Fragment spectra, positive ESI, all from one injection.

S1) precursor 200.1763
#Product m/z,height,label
55.055,2,
60.056,7,
69.070,16,C5H9+
73.065,14,C4H9O+
86.097,2,
90.091,29,C4H12NO+
99.044,3,
123.081,2,
132.113,96,C5H14N3O+
133.117,5,
183.102,2,
200.176,100,C10H22N3O+ (precursor)
Ion C10H22N3O+, likely [M+H]+ of C10H21N3O; structure open. Likely class: Organonitrogen compounds. Confidence 0.97. It comes off at 2.1 min.
Structure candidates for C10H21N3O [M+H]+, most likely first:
- CC(C)=CCNC(=N)NCCCCO (in silico) (0.13)
- CC(C)=CCN(CCCCO)C(=N)N (in silico) (0.03)
- not listed (0.84)

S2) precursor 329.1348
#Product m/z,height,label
72.081,5,C4H10N+
86.097,5,C5H12N+
116.071,12,C5H10NO2+
150.079,4,
176.095,10,
187.087,5,C11H11N2O+
189.103,6,C11H13N2O+
205.098,9,C11H13N2O2+
211.072,7,C9H11N2O4+
233.092,18,C12H13N2O3+
235.108,7,C12H15N2O3+
253.118,9,C12H17N2O4+
265.118,6,C13H17N2O4+
279.098,100,C13H15N2O5+
280.101,15,
283.129,5,C13H19N2O5+
299.124,9,C13H19N2O6+
329.134,22,C14H21N2O7+ (precursor)
Ion C14H21N2O7+, likely [M+H]+ of C14H20N2O7; structure open. Likely class: Carboxylic acids and derivatives. Confidence 0.95. It comes off at 2.2 min.
Structure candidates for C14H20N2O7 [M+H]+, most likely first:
- CC=C(NC1=C(OC)C(=NCC(=O)O)CC(O)(CO)C1)C(=O)O (0.21)
- COC1=C(NC(C(=O)O)C(C)O)C=C(CO)CC1=NCC(=O)O (in silico) (0.07)
- not listed (0.72)

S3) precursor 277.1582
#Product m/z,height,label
70.066,42,C4H8N+
99.044,9,C5H7O2+
101.060,4,C5H9O2+
109.065,3,
118.069,100,C5H12NS+
119.072,4,
123.081,4,
139.076,4,C8H11O2+
147.092,9,C9H11N2+
151.076,4,
179.107,4,C11H15O2+
183.102,7,C10H15O3+
207.102,5,
225.113,5,
237.007,4,
241.108,3,
243.123,5,
277.158,22,C12H25N2O3S+ (precursor)
Ion C12H25N2O3S+, likely [M+H]+ of C12H24N2O3S; structure open. Likely class: Carboxylic acids and derivatives. Confidence 0.92. It comes off at 2.2 min.

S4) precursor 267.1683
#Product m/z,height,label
55.055,1,C4H7+
70.065,1,
72.081,10,C4H10N+
73.084,4,
81.070,1,
97.065,1,C6H9O+
109.065,1,
120.081,2,C8H10N+
123.081,2,C8H11O+
134.097,2,C9H12N+
154.084,34,C6H13NNaO2+
155.087,1,
166.086,1,
178.086,2,
209.118,1,
239.020,1,
250.144,2,
267.168,100,C12H24N2NaO3+ (precursor)
Ion C12H24N2NaO3+, likely [M+Na]+ of C12H24N2O3; structure open. Likely class: Carboxylic acids and derivatives. Confidence 0.94. It comes off at 2.1 min.
Structure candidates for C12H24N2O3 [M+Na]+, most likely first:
- Leucylleucine, CC(C)CC(N)C(=O)NC(CC(C)C)C(=O)O (0.23)
- H-Ile-Leu-OH, CCC(C)C(N)C(=O)NC(CC(C)C)C(=O)O (0.07)
- Isoleucylisoleucine, CCC(C)C(N)C(=O)NC(C(=O)O)C(C)CC (0.06)
- H-Leu-Ile-OH, CCC(C)C(NC(=O)C(N)CC(C)C)C(=O)O (0.04)
- not listed (0.60)

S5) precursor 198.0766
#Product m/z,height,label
85.028,46,C4H5O2+
86.097,26,
93.070,36,C7H9+
95.049,34,C6H7O+
106.065,32,C7H8N+
111.081,40,C7H11O+
123.081,29,C8H11O+
128.951,43,
134.060,51,C8H8NO+
135.081,33,
138.055,65,C7H8NO2+
139.076,40,C8H11O2+
152.071,81,C8H10NO2+
153.091,34,
156.066,27,C7H10NO3+
180.066,100,C9H10NO3+
181.086,36,
198.076,27,C9H12NO4+ (precursor)
C9H12NO4+ fits the precursor and fragments; [M+H]+ of C9H11NO4. Structure not assigned. It comes off at 2.1 min.

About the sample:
Species: Homo sapiens
Acquired on: Q Exactive
Study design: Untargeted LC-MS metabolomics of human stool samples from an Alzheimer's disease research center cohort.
Material: stool
Study: U19 Stanford ADRC Samples
